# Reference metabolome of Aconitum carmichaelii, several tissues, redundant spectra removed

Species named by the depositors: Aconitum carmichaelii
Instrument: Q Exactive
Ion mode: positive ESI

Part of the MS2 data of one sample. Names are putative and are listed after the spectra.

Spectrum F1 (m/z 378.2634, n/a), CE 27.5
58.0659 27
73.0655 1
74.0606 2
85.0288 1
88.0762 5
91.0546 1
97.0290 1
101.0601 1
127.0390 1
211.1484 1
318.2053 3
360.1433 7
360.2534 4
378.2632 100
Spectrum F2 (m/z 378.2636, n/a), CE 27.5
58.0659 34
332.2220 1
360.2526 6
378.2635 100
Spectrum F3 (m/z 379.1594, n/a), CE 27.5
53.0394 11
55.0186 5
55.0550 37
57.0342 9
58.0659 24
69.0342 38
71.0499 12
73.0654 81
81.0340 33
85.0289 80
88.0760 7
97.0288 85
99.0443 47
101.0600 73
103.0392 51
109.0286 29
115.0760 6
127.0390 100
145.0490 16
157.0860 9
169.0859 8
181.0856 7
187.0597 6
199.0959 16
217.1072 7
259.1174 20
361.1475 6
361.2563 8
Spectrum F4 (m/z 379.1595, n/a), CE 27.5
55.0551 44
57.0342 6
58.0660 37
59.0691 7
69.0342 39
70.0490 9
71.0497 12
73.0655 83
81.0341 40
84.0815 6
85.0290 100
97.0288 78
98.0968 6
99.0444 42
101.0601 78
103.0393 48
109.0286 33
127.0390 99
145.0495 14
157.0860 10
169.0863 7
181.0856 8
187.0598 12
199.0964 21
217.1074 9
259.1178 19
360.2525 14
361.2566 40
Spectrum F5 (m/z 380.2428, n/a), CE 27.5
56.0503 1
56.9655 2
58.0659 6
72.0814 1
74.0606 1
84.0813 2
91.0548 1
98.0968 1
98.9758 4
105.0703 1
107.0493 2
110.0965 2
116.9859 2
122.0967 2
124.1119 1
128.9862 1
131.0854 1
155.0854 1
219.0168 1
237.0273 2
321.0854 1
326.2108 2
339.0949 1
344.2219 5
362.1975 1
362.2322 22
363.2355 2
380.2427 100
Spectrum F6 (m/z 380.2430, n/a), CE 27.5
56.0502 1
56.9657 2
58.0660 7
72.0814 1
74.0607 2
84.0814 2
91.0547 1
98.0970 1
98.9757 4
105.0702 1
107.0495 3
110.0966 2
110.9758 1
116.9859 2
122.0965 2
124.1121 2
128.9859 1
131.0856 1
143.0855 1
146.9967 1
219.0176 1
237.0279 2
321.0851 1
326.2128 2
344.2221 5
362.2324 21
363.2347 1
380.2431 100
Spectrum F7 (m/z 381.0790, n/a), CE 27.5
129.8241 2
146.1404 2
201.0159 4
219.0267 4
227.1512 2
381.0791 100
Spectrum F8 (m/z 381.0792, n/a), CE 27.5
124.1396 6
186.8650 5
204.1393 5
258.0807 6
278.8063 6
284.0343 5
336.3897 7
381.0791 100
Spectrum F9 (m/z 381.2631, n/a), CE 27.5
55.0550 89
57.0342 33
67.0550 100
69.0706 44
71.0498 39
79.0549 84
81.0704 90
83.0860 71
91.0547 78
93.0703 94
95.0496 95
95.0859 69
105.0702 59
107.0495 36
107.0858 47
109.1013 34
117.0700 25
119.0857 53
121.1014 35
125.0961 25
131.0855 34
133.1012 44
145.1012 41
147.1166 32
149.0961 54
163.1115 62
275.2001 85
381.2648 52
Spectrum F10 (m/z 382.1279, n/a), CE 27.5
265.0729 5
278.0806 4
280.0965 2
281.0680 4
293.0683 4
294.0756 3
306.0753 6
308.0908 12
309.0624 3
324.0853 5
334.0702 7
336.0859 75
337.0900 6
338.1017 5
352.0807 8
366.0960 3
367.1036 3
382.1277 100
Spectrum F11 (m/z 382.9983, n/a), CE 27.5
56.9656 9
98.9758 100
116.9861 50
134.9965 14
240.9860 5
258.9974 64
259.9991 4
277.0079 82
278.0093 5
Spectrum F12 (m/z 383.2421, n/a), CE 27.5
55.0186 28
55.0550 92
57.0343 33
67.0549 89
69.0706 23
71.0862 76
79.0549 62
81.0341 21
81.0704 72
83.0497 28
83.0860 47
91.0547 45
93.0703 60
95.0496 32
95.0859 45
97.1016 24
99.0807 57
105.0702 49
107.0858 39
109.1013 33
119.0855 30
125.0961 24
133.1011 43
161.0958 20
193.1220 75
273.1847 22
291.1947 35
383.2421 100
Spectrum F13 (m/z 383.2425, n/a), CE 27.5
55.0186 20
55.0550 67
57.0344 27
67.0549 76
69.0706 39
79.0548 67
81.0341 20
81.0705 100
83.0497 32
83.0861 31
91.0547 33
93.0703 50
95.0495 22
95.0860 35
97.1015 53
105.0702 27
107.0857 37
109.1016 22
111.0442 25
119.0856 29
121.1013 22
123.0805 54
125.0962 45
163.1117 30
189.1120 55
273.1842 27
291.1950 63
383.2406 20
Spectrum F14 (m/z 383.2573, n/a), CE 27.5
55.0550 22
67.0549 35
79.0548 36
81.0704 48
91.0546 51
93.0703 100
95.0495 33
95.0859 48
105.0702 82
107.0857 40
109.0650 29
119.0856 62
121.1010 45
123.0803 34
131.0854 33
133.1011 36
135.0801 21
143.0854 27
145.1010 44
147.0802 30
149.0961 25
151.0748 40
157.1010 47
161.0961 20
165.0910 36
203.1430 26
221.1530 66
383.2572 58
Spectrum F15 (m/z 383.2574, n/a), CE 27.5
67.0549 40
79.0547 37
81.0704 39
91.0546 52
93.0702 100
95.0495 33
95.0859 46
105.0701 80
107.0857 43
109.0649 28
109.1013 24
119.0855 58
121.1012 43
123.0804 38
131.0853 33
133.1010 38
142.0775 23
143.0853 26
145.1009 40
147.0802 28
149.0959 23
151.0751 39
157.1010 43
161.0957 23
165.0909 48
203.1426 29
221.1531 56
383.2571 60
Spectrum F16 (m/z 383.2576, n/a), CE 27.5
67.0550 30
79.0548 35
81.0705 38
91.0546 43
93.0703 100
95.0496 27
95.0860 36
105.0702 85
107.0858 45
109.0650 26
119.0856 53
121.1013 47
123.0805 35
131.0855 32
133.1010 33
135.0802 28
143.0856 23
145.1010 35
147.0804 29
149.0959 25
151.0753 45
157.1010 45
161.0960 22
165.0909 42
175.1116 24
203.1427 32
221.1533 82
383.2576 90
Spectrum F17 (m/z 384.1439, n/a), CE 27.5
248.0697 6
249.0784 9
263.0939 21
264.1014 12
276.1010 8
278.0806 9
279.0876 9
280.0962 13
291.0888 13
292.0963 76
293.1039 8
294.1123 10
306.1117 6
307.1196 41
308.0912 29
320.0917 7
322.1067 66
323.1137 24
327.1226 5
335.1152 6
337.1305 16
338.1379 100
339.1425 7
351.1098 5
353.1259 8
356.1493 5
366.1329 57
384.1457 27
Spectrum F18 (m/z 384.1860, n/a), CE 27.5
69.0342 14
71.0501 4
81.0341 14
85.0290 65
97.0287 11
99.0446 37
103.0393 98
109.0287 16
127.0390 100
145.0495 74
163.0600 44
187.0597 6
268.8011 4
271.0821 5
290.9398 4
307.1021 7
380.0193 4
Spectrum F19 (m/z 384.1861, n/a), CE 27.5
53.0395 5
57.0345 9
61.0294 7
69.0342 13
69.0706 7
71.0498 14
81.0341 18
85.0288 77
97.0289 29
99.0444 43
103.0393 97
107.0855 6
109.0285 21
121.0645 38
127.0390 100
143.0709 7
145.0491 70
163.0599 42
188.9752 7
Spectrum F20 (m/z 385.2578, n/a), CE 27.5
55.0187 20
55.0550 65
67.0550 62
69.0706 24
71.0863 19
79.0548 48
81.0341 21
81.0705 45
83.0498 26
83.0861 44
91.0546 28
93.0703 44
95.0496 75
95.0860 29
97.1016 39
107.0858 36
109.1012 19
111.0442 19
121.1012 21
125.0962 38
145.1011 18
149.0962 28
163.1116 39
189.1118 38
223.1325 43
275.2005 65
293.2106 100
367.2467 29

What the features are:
F1 (378.2634): The ion is C22H36NO4+.
Peak assignments: 58.0659 C3H8N+ | 73.0655 C4H9O+ | 74.0606 C3H8NO+ | 85.0288 C4H5O2+ | 88.0762 C4H10NO+ | 91.0546 C7H7+ | 97.0290 C5H5O2+ | 101.0601 C5H9O2+ | 318.2053 C19H28NO3+ (loss of C3H8O) | 360.2534 C22H34NO3+ (loss of H2O) | 378.2632 precursor
F2 (378.2636): The ion is C22H36NO4+.
Ranked candidates for C22H35NO4 [M+H]+: CN(C)CC(c1ccc(OCOC(=O)C(C)(C)C)cc1)C1(O)CCCCC1 (0.12) | CN(C)CC1C(=O)C23C(O)CC4C(C)(C)C(=O)CCC4(C)C2CCC1C3O (0.06) | other (0.82)
Peak assignments: 58.0659 C3H8N+ | 360.2526 C22H34NO3+ (loss of H2O) | 378.2635 precursor
F3 (379.1594): The ion is C16H27O10+.
Peak assignments: 53.0394 C4H5+ | 55.0186 C3H3O+ | 55.0550 C4H7+ | 57.0342 C3H5O+ | 69.0342 C4H5O+ | 71.0499 C4H7O+ | 73.0654 C4H9O+ | 81.0340 C5H5O+ | 85.0289 C4H5O2+ | 97.0288 C5H5O2+ | 99.0443 C5H7O2+ | 101.0600 C5H9O2+ | 103.0392 C4H7O3+ | 109.0286 C6H5O2+ | 115.0760 C6H11O2+ | 127.0390 C6H7O3+ | 145.0490 C6H9O4+ | 157.0860 C8H13O3+ | 169.0859 C9H13O3+ | 181.0856 C10H13O3+ (loss of C6H14O7) | 187.0597 C8H11O5+ (loss of C8H16O5) | 199.0959 C10H15O4+ (loss of C6H12O6) | 217.1072 C10H17O5+ (loss of C6H10O5) | 259.1174 C12H19O6+ (loss of C4H8O4)
F4 (379.1595): The ion is C16H27O10+.
Peak assignments: 55.0551 C4H7+ | 57.0342 C3H5O+ | 69.0342 C4H5O+ | 71.0497 C4H7O+ | 73.0655 C4H9O+ | 81.0341 C5H5O+ | 85.0290 C4H5O2+ | 97.0288 C5H5O2+ | 99.0444 C5H7O2+ | 101.0601 C5H9O2+ | 103.0393 C4H7O3+ | 109.0286 C6H5O2+ | 127.0390 C6H7O3+ | 145.0495 C6H9O4+ | 157.0860 C8H13O3+ | 169.0863 C9H13O3+ | 181.0856 C10H13O3+ (loss of C6H14O7) | 187.0598 C8H11O5+ (loss of C8H16O5) | 199.0964 C10H15O4+ (loss of C6H12O6) | 217.1074 C10H17O5+ (loss of C6H10O5) | 259.1178 C12H19O6+ (loss of C4H8O4)
F5 (380.2428): The ion is C21H34NO5+. Class: Prenol lipids.
Peak assignments: 56.0503 C3H6N+ | 58.0659 C3H8N+ | 72.0814 C4H10N+ | 74.0606 C3H8NO+ | 84.0813 C5H10N+ | 91.0548 C7H7+ | 98.0968 C6H12N+ | 107.0493 C7H7O+ | 110.0965 C7H12N+ | 122.0967 C8H12N+ | 124.1119 C8H14N+ | 131.0854 C10H11+ | 155.0854 C12H11+ | 326.2108 C21H28NO2+ (loss of 3 H2O) | 344.2219 C21H30NO3+ (loss of 2 H2O) | 362.2322 C21H32NO4+ (loss of H2O) | 380.2427 precursor
F6 (380.2430): Ion C21H34NO5+, likely [M+H]+ of C21H33NO5; structure open. Class: Prenol lipids.
Peak assignments: 56.0502 C3H6N+ | 58.0660 C3H8N+ | 72.0814 C4H10N+ | 74.0607 C3H8NO+ | 84.0814 C5H10N+ | 91.0547 C7H7+ | 98.0970 C6H12N+ | 107.0495 C7H7O+ | 110.0966 C7H12N+ | 122.0965 C8H12N+ | 124.1121 C8H14N+ | 131.0856 C10H11+ | 326.2128 C21H28NO2+ (loss of 3 H2O) | 344.2221 C21H30NO3+ (loss of 2 H2O) | 362.2324 C21H32NO4+ (loss of H2O) | 380.2431 precursor
F7 (381.0790): The ion is C15H18NaO10+.
Peak assignments: 201.0159 C9H6NaO4+ (loss of C6H12O6) | 219.0267 C9H8NaO5+ (loss of C6H10O5) | 381.0791 precursor
F8 (381.0792): Not annotated.
F9 (381.2631): The ion is C22H37O5+.
Peak assignments: 55.0550 C4H7+ | 57.0342 C3H5O+ | 67.0550 C5H7+ | 69.0706 C5H9+ | 71.0498 C4H7O+ | 79.0549 C6H7+ | 81.0704 C6H9+ | 83.0860 C6H11+ | 91.0547 C7H7+ | 93.0703 C7H9+ | 95.0496 C6H7O+ | 95.0859 C7H11+ | 105.0702 C8H9+ | 107.0495 C7H7O+ | 107.0858 C8H11+ | 109.1013 C8H13+ | 117.0700 C9H9+ | 119.0857 C9H11+ | 121.1014 C9H13+ | 125.0961 C8H13O+ | 131.0855 C10H11+ | 133.1012 C10H13+ | 145.1012 C11H13+ | 147.1166 C11H15+ | 149.0961 C10H13O+ | 163.1115 C11H15O+ | 275.2001 C18H27O2+ (loss of C4H10O3) | 381.2648 precursor
F10 (382.1279): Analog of Oxoglaucine (COc1cc2c(cc1OC)-c1c(OC)c(OC)cc3ccnc(c13)C2=O); mass difference +30.0106, +CH2O. That gives C21H19NO6 ([M+H]+). The scaffold is a hypothesis.
Peak assignments: 278.0806 C17H12NO3+ (loss of C4H8O3) | 280.0965 C17H14NO3+ (loss of C4H6O3) | 294.0756 C17H12NO4+ (loss of C4H8O2) | 306.0753 C18H12NO4+ (loss of C3H8O2) | 308.0908 C18H14NO4+ (loss of C3H6O2) | 334.0702 C19H12NO5+ (loss of C2H8O) | 336.0859 C19H14NO5+ (loss of C2H6O) | 338.1017 C19H16NO5+ (loss of C2H4O) | 352.0807 C19H14NO6+ (loss of C2H6) | 366.0960 C20H16NO6+ (loss of CH4) | 382.1277 precursor
F11 (382.9983): No confident match or formula.
F12 (383.2421): The ion is C21H35O6+.
Peak assignments: 55.0186 C3H3O+ | 55.0550 C4H7+ | 57.0343 C3H5O+ | 67.0549 C5H7+ | 69.0706 C5H9+ | 71.0862 C5H11+ | 79.0549 C6H7+ | 81.0341 C5H5O+ | 81.0704 C6H9+ | 83.0497 C5H7O+ | 83.0860 C6H11+ | 91.0547 C7H7+ | 93.0703 C7H9+ | 95.0496 C6H7O+ | 95.0859 C7H11+ | 97.1016 C7H13+ | 99.0807 C6H11O+ | 105.0702 C8H9+ | 107.0858 C8H11+ | 109.1013 C8H13+ | 119.0855 C9H11+ | 125.0961 C8H13O+ | 133.1011 C10H13+ | 161.0958 C11H13O+ | 193.1220 C12H17O2+ (loss of C9H18O4) | 273.1847 C18H25O2+ (loss of C3H10O4) | 291.1947 C18H27O3+ (loss of C3H8O3) | 383.2421 precursor
F13 (383.2425): The ion is C21H35O6+.
Peak assignments: 55.0186 C3H3O+ | 55.0550 C4H7+ | 57.0344 C3H5O+ | 67.0549 C5H7+ | 69.0706 C5H9+ | 79.0548 C6H7+ | 81.0341 C5H5O+ | 81.0705 C6H9+ | 83.0497 C5H7O+ | 83.0861 C6H11+ | 91.0547 C7H7+ | 93.0703 C7H9+ | 95.0495 C6H7O+ | 95.0860 C7H11+ | 97.1015 C7H13+ | 105.0702 C8H9+ | 107.0857 C8H11+ | 109.1016 C8H13+ | 111.0442 C6H7O2+ | 119.0856 C9H11+ | 121.1013 C9H13+ | 123.0805 C8H11O+ | 125.0962 C8H13O+ | 163.1117 C11H15O+ | 189.1120 C9H17O4+ (loss of C12H18O2) | 273.1842 C18H25O2+ (loss of C3H10O4) | 291.1950 C18H27O3+ (loss of C3H8O3) | 383.2406 precursor
F14 (383.2573): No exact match. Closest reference: 5-[2-(furan-3-yl)ethyl]-8-hydroxy-5,6,8a-trimethyl-3,4,4a,6,7,8-hexahydronaphthalene-1-carboxylic acid, CC1CC(O)C2(C)C(C(=O)O)=CCCC2C1(C)CCc1ccoc1 ([M+H-H2O]+ 315.1955), shifted by +68.0626 (+C5H8). Ion formula C25H35O3+. The link is tentative.
Peak assignments: 55.0550 C4H7+ | 67.0549 C5H7+ | 79.0548 C6H7+ | 81.0704 C6H9+ | 91.0546 C7H7+ | 93.0703 C7H9+ | 95.0495 C6H7O+ | 95.0859 C7H11+ | 105.0702 C8H9+ | 107.0857 C8H11+ | 109.0650 C7H9O+ | 119.0856 C9H11+ | 121.1010 C9H13+ | 123.0803 C8H11O+ | 131.0854 C10H11+ | 133.1011 C10H13+ | 135.0801 C9H11O+ | 143.0854 C11H11+ | 145.1010 C11H13+ | 147.0802 C10H11O+ | 149.0961 C10H13O+ | 157.1010 C12H13+ | 161.0961 C11H13O+ | 203.1430 C14H19O+ (loss of C11H16O2) | 383.2572 precursor
F15 (383.2574): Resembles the [M+H-H2O]+ spectrum of 5-[2-(furan-3-yl)ethyl]-8-hydroxy-5,6,8a-trimethyl-3,4,4a,6,7,8-hexahydronaphthalene-1-carboxylic acid (CC1CC(O)C2(C)C(C(=O)O)=CCCC2C1(C)CCc1ccoc1, m/z 315.1955); the precursor differs by +C5H8. That gives C25H35O3+. The link is tentative.
Peak assignments: 67.0549 C5H7+ | 79.0547 C6H7+ | 81.0704 C6H9+ | 91.0546 C7H7+ | 93.0702 C7H9+ | 95.0495 C6H7O+ | 95.0859 C7H11+ | 105.0701 C8H9+ | 107.0857 C8H11+ | 109.0649 C7H9O+ | 109.1013 C8H13+ | 119.0855 C9H11+ | 121.1012 C9H13+ | 123.0804 C8H11O+ | 131.0853 C10H11+ | 133.1010 C10H13+ | 142.0775 C11H10+• | 143.0853 C11H11+ | 145.1009 C11H13+ | 147.0802 C10H11O+ | 149.0959 C10H13O+ | 157.1010 C12H13+ | 161.0957 C11H13O+ | 203.1426 C14H19O+ (loss of C11H16O2) | 383.2571 precursor
F16 (383.2576): The ion is C25H35O3+. Class: Prenol lipids.
Peak assignments: 67.0550 C5H7+ | 79.0548 C6H7+ | 81.0705 C6H9+ | 91.0546 C7H7+ | 93.0703 C7H9+ | 95.0496 C6H7O+ | 95.0860 C7H11+ | 105.0702 C8H9+ | 107.0858 C8H11+ | 109.0650 C7H9O+ | 119.0856 C9H11+ | 121.1013 C9H13+ | 123.0805 C8H11O+ | 131.0855 C10H11+ | 133.1010 C10H13+ | 135.0802 C9H11O+ | 143.0856 C11H11+ | 145.1010 C11H13+ | 147.0804 C10H11O+ | 149.0959 C10H13O+ | 151.0753 C9H11O2+ | 157.1010 C12H13+ | 161.0960 C11H13O+ | 165.0909 C10H13O2+ | 175.1116 C12H15O+ | 203.1427 C14H19O+ (loss of C11H16O2) | 221.1533 C14H21O2+ (loss of C11H14O) | 383.2576 precursor
F17 (384.1439): Ion C21H22NO6+, likely [M+H]+ of C21H21NO6; structure open.
Ranked candidates for C21H21NO6 [M+H]+: COc1cc2cc3c4c(cc(OC)c(OC)c4c2cc1OC)CCN3C(=O)O (0.12) | COc1cc2cc3c4c(cc(OC)c(OC)c4c2cc1OC)C(O)CN3C=O (in silico) (0.11) | COc1ccc(Cc2nc(C(=O)O)cc3cc(OC)c(OC)cc23)cc1OC (0.06) | other (0.71)
Peak assignments: 263.0939 C17H13NO2+• | 264.1014 C17H14NO2+ (loss of C4H8O4) | 276.1010 C18H14NO2+ (loss of C3H8O4) | 278.0806 C17H12NO3+ (loss of C4H10O3) | 279.0876 C14H15O6+ (loss of C7H7N) | 280.0962 C17H14NO3+ (loss of C4H8O3) | 291.0888 C18H13NO3+• | 292.0963 C18H14NO3+ (loss of C3H8O3) | 294.1123 C18H16NO3+ (loss of C3H6O3) | 306.1117 C19H16NO3+ (loss of C2H6O3) | 307.1196 C19H17NO3+• | 308.0912 C18H14NO4+ (loss of C3H8O2) | 320.0917 C19H14NO4+ (loss of C2H8O2) | 322.1067 C19H16NO4+ (loss of C2H6O2) | 327.1226 C19H19O5+ (loss of C2H3NO) | 337.1305 C20H19NO4+• | 338.1379 C20H20NO4+ (loss of CH2O2) | 356.1493 C20H22NO5+ (loss of CO) | 366.1329 C21H20NO5+ (loss of H2O) | 384.1457 precursor
F18 (384.1860): Ion C15H30NO10+, likely [M+NH4]+ of C15H26O10; structure open. Class: Saccharolipids.
Ranked candidates for C15H26O10 [M+NH4]+: CC(C)OC1OC(COC(=O)CC(C)(O)CC(=O)O)C(O)C(O)C1O (0.22) | CC(C)OC1OC(CO)C(OC(=O)CC(C)(O)CC(=O)O)C(O)C1O (0.13) | other (0.65)
Peak assignments: 69.0342 C4H5O+ | 81.0341 C5H5O+ | 85.0290 C4H5O2+ | 97.0287 C5H5O2+ | 99.0446 C5H7O2+ | 103.0393 C4H7O3+ | 109.0287 C6H5O2+ | 127.0390 C6H7O3+ | 145.0495 C6H9O4+ | 163.0600 C6H11O5+ | 187.0597 C8H11O5+ (loss of C7H19NO5) | 271.0821 C12H15O7+ (loss of C3H15NO3) | 307.1021 C12H19O9+ (loss of C3H11NO)
F19 (384.1861): Ion C15H30NO10+, likely [M+NH4]+ of C15H26O10; structure open. Class: Saccharolipids.
Ranked candidates for C15H26O10 [M+NH4]+: CC(C)OC1OC(COC(=O)CC(C)(O)CC(=O)O)C(O)C(O)C1O (0.22) | CC(C)OC1OC(CO)C(OC(=O)CC(C)(O)CC(=O)O)C(O)C1O (0.13) | other (0.65)
Peak assignments: 53.0395 C4H5+ | 57.0345 C3H5O+ | 61.0294 C2H5O2+ | 69.0342 C4H5O+ | 69.0706 C5H9+ | 71.0498 C4H7O+ | 81.0341 C5H5O+ | 85.0288 C4H5O2+ | 97.0289 C5H5O2+ | 99.0444 C5H7O2+ | 103.0393 C4H7O3+ | 107.0855 C8H11+ | 109.0285 C6H5O2+ | 121.0645 C8H9O+ | 127.0390 C6H7O3+ | 143.0709 C7H11O3+ | 145.0491 C6H9O4+ | 163.0599 C6H11O5+
F20 (385.2578): The ion is C21H37O6+.
Peak assignments: 55.0187 C3H3O+ | 55.0550 C4H7+ | 67.0550 C5H7+ | 69.0706 C5H9+ | 71.0863 C5H11+ | 79.0548 C6H7+ | 81.0341 C5H5O+ | 81.0705 C6H9+ | 83.0498 C5H7O+ | 83.0861 C6H11+ | 91.0546 C7H7+ | 93.0703 C7H9+ | 95.0496 C6H7O+ | 95.0860 C7H11+ | 97.1016 C7H13+ | 107.0858 C8H11+ | 109.1012 C8H13+ | 111.0442 C6H7O2+ | 121.1012 C9H13+ | 125.0962 C8H13O+ | 145.1011 C11H13+ | 149.0962 C10H13O+ | 163.1116 C11H15O+ | 189.1118 C9H17O4+ (loss of C12H20O2) | 223.1325 C13H19O3+ (loss of C8H18O3) | 275.2005 C18H27O2+ (loss of C3H10O4) | 293.2106 C18H29O3+ (loss of C3H8O3) | 367.2467 C21H35O5+ (loss of H2O)
